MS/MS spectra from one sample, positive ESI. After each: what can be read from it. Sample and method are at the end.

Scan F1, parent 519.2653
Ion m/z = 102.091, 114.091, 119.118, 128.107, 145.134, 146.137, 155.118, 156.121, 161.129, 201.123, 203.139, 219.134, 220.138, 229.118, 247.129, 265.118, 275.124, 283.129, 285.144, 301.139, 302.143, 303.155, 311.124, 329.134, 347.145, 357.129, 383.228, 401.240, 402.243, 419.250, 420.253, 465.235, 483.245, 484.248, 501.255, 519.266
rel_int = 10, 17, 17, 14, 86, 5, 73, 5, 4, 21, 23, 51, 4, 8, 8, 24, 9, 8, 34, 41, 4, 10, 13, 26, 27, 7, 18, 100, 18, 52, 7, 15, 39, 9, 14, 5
label = C5H12NO+, C6H12NO+, C5H15N2O+, C7H14NO+, C7H17N2O+, -, C8H15N2O+, -, C7H17N2O2+, C9H17N2O3+, C9H19N2O3+, C9H19N2O4+, -, C10H17N2O4+, C10H19N2O5+, C13H17N2O4+, C11H19N2O6+, C13H19N2O5+, C13H21N2O5+, C13H21N2O6+, -, C13H23N2O6+, C14H19N2O6+, C14H21N2O7+, C14H23N2O8+, C15H21N2O8+, -, -, -, C18H35N4O7+, -, C22H33N4O7+, C22H35N4O8+, -, C22H37N4O9+, C22H39N4O10+ (precursor)
Interpretation: C22H39N4O10+; most likely C22H38N4O10 as [M+H]+. No structure assigned. Class: Fatty Acyls. Eluted at 2.3 min.

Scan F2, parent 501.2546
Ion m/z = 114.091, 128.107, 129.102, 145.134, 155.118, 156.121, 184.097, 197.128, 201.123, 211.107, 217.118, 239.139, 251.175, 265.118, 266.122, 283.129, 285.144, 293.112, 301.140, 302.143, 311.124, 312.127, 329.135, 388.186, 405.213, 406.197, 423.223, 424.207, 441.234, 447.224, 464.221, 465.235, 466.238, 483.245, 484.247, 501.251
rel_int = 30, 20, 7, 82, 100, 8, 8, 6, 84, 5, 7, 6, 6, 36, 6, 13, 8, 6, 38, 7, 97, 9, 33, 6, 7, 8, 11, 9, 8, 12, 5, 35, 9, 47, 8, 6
label = C6H12NO+, C7H14NO+, C6H13N2O+, C7H17N2O+, C8H15N2O+, -, C9H14NO3+, C10H17N2O2+, C9H17N2O3+, C10H15N2O3+, C9H17N2O4+, C12H19N2O3+, C14H23N2O2+, C13H17N2O4+, -, C13H19N2O5+, C13H21N2O5+, C14H17N2O5+, C13H21N2O6+, -, C14H19N2O6+, -, C14H21N2O7+, C20H26N3O5+, -, C20H28N3O6+, C20H31N4O6+, C20H30N3O7+, C20H33N4O7+, C22H31N4O6+, -, C22H33N4O7+, -, C22H35N4O8+, -, C22H37N4O9+ (precursor)
Interpretation: C22H37N4O9+; most likely C22H36N4O9 as [M+H]+. No structure assigned. Class: Carboxylic acids and derivatives. Eluted at 2.4 min.

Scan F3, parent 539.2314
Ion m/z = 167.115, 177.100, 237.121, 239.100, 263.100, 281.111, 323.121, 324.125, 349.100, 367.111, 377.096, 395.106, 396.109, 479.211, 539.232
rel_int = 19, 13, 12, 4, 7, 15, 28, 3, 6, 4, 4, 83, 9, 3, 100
label = C7H16N2NaO+, C8H14N2NaO+, C10H18N2NaO3+, C9H16N2NaO4+, C11H16N2NaO4+, C11H18N2NaO5+, -, -, -, -, -, C15H20N2NaO9+, -, C20H32N4NaO8+, C22H36N4NaO10+ (precursor)
Interpretation: C22H36N4NaO10+; most likely C22H36N4O10 as [M+Na]+. No structure assigned. Eluted at 2.4 min.
Structure candidates for C22H36N4O10 [M+Na]+, most likely first: CC(=O)NCCCCCNC(=O)C(O)(CC(=O)O)CC(=O)NCCCCCN(O)C(=O)C=CC(=O)O (in silico) (0.12); not listed (0.88)

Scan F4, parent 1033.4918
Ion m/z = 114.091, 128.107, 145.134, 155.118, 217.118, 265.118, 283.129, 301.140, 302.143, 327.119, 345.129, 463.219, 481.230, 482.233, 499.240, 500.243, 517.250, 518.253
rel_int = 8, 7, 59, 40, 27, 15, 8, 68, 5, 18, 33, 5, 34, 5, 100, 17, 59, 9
label = C6H12NO+, C7H14NO+, C7H17N2O+, C8H15N2O+, C9H17N2O4+, C13H17N2O4+, C13H19N2O5+, C13H21N2O6+, -, C14H19N2O7+, C14H21N2O8+, -, -, -, -, -, -, -
Interpretation: The ion is C44H73N8O20+. Class: Fatty Acyls. Eluted at 2.5 min.

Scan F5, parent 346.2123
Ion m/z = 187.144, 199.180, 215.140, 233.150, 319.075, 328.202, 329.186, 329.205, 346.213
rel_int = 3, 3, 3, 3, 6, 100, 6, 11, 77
label = -, -, -, -, -, C19H26N3O2+, C19H25N2O3+, -, C19H28N3O3+ (precursor)
Interpretation: Tentative composition C19H28N3O3+. Eluted at 2.5 min.

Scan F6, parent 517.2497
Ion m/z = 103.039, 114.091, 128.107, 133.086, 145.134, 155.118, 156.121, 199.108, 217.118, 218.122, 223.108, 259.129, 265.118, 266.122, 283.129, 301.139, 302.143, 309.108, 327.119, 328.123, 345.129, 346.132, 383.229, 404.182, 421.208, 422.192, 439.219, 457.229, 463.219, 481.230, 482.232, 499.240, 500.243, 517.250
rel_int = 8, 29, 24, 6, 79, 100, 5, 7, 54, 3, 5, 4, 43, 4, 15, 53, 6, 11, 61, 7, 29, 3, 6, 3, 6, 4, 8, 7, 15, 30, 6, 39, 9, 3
label = C4H7O3+, C6H12NO+, C7H14NO+, C6H13O3+, C7H17N2O+, C8H15N2O+, -, C9H15N2O3+, C9H17N2O4+, -, C11H15N2O3+, -, C13H17N2O4+, -, C13H19N2O5+, C13H21N2O6+, -, C14H17N2O6+, C14H19N2O7+, -, C14H21N2O8+, -, -, -, -, C20H28N3O7+, C20H31N4O7+, C20H33N4O8+, C22H31N4O7+, C22H33N4O8+, -, C22H35N4O9+, -, C22H37N4O10+ (precursor)
Interpretation: C22H37N4O10+; most likely C22H36N4O10 as [M+H]+. No structure assigned. Eluted at 2.6 min.
Structure candidates for C22H36N4O10 [M+H]+, most likely first: CC(=O)NCCCCCNC(=O)C(O)(CC(=O)O)CC(=O)NCCCCCN(O)C(=O)C=CC(=O)O (in silico) (0.14); not listed (0.86)

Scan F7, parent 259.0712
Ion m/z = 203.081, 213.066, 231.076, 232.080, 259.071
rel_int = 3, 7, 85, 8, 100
label = -, C12H9N2O2+, C12H11N2O3+, -, C13H11N2O4+ (precursor)
Interpretation: C13H11N2O4+; most likely C13H10N2O4 as [M+H]+. No structure assigned. Eluted at 2.7 min.

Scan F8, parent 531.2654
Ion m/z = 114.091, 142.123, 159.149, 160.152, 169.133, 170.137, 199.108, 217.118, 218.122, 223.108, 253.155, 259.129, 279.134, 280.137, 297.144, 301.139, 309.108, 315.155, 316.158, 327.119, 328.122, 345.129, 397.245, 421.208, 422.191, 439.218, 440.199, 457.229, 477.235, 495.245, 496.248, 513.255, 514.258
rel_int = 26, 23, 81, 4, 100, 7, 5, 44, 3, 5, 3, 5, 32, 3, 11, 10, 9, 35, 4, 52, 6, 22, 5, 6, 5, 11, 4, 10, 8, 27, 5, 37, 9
label = C6H12NO+, C8H16NO+, C8H19N2O+, -, C9H17N2O+, -, C9H15N2O3+, C9H17N2O4+, -, C11H15N2O3+, -, C11H19N2O5+, C14H19N2O4+, -, C14H21N2O5+, C13H21N2O6+, C14H17N2O6+, C14H23N2O6+, -, C14H19N2O7+, -, C14H21N2O8+, -, -, C20H28N3O7+, C20H31N4O7+, -, C20H33N4O8+, C23H33N4O7+, C23H35N4O8+, -, C23H37N4O9+, -
Interpretation: C23H39N4O10+; most likely C23H38N4O10 as [M+H]+. No structure assigned. Eluted at 2.7 min.

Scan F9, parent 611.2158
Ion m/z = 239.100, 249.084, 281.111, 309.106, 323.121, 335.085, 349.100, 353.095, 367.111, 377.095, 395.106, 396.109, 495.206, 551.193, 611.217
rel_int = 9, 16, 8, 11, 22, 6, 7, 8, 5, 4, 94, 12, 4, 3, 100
label = C9H16N2NaO4+, C10H14N2NaO4+, C11H18N2NaO5+, -, -, -, -, -, -, -, -, -, -, -, C24H36N4NaO13+ (precursor)
Interpretation: C24H36N4NaO13+; most likely C24H36N4O13 as [M+Na]+. No structure assigned. Eluted at 2.7 min.

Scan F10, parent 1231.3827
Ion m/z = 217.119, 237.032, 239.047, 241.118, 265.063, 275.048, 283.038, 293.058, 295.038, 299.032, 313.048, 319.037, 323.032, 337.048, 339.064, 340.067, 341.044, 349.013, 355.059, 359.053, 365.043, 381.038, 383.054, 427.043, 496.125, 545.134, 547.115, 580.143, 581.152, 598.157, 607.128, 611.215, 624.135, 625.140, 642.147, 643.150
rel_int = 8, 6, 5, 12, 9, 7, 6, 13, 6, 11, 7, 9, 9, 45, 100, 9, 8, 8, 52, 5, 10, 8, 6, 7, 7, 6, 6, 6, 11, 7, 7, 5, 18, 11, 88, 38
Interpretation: No confident match or formula. Eluted at 2.8 min.

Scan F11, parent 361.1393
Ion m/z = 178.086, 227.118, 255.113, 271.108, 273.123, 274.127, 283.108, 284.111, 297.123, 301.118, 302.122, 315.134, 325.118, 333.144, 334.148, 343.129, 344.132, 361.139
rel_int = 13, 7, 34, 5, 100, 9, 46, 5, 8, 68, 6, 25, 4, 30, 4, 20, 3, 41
label = C10H12NO2+, C14H15N2O+, C15H15N2O2+, C15H15N2O3+, C15H17N2O3+, -, C16H15N2O3+, -, C17H17N2O3+, C16H17N2O4+, -, C17H19N2O4+, -, C17H21N2O5+, -, C18H19N2O5+, -, C18H21N2O6+ (precursor)
Interpretation: C18H21N2O6+; most likely C18H20N2O6 as [M+H]+. No structure assigned. Eluted at 3.5 min.
Structure candidates for C18H20N2O6 [M+H]+, most likely first: CC1=C(CCC(=O)O)C(=Cc2[nH]c(C=O)c(C)c2CCC(=O)O)NC1=O (in silico) (0.09); Cc1c(-c2[nH]c(C=O)c(CCC(=O)O)c2C)[nH]c(C=O)c1CCC(=O)O (in silico) (0.03); Cc1c(C=O)[nH]c(-c2[nH]c(C=O)c(C)c2CCC(=O)O)c1CCC(=O)O (in silico) (0.03); not listed (0.85)

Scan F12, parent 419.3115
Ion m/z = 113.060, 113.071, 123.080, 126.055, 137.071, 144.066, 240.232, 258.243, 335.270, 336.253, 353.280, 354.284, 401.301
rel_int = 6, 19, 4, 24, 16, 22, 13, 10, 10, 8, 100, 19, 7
label = C6H9O2+, C5H9N2O+, C8H11O+, C6H8NO2+, C7H9N2O+, C6H10NO3+, C15H30NO+, C15H32NO2+, C20H35N2O2+, C20H34NO3+, C20H37N2O3+, -, C21H41N2O5+
Interpretation: C21H43N2O6+; most likely C21H42N2O6 as [M+H]+. No structure assigned. Eluted at 5.5 min.

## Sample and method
Species: Flavobacterium sp. GV030
Instrument: Q Exactive
Sample metadata: extract: methanol-water (1:1); strain: Flavobacterium sp. GV030; material: culture supernatant; medium: R2A; method: C18 reverse phase, positive mode, Q Exactive
Project: Populus trees 153 microbial isolates
Keywords: Populus tree, Plant-microbiome
